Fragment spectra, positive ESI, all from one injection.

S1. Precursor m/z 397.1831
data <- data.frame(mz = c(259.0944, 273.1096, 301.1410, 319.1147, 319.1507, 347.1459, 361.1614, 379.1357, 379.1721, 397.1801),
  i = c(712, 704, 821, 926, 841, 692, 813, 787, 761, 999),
  assignment = c(NA, NA, "C18H21O4+ (C2H8O4 lost)", "C17H19O6+ (C3H10O2 lost)", "C18H23O5+ (C2H6O3 lost)", "C19H23O6+ (CH6O2 lost)", "C20H25O6+ (2 H2O lost)", NA, "C20H27O7+ (H2O lost)", "precursor"))
Interpretation: C20H29O8+; most likely C20H28O8 as [M+H]+. No structure assigned. Estimated probability 0.92. Elutes at 318 s.

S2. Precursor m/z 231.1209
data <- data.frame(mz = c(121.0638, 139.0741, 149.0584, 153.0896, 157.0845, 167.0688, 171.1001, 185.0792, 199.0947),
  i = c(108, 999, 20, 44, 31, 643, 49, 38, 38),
  assignment = c("C8H9O+", "C8H11O2+ (C3H8O3 lost)", NA, "C9H13O2+ (C2H6O3 lost)", NA, "C9H11O3+ (C2H8O2 lost)", "C9H15O3+ (C2H4O2 lost)", NA, NA))
Interpretation: C11H19O5+; most likely C11H18O5 as [M+H]+. No structure assigned. Estimated probability 0.98. Elutes at 321 s.
Candidates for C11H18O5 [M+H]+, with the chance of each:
- dimethyl 4-oxononanedioate, COC(=O)CCCCC(=O)CCC(=O)OC (0.18)
- something else (0.82)

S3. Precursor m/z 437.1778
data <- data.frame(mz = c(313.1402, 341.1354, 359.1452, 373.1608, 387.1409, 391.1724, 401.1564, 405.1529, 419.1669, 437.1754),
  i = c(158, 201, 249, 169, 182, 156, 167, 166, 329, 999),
  assignment = c("C19H21O4+", "C20H21O5+ (C2H8O4 lost)", "C20H23O6+ (C2H6O3 lost)", "C21H25O6+ (CH2O2 + H2O lost)", "C21H23O7+ (CH6O2 lost)", "C21H27O7+ (CH2O2 lost)", "C22H25O7+ (2 H2O lost)", NA, "C22H27O8+ (H2O lost)", "precursor"))
Interpretation: C22H29O9+; most likely C22H28O9 as [M+H]+. No structure assigned. Estimated probability 0.89. Elutes at 319 s.

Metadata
Listed for the study as a whole: Synechococcus, environmental samples
MS platform: Orbitrap Fusion
Preparation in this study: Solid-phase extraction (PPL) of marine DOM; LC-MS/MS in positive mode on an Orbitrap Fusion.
Sample: method: positive mode MS2, Orbitrap Fusion; material: algal extract diluted in marine DOM
Study: DOM Interlab-LCMS 2021 - lab20
Keywords: DOM, Inter-Lab study
Repository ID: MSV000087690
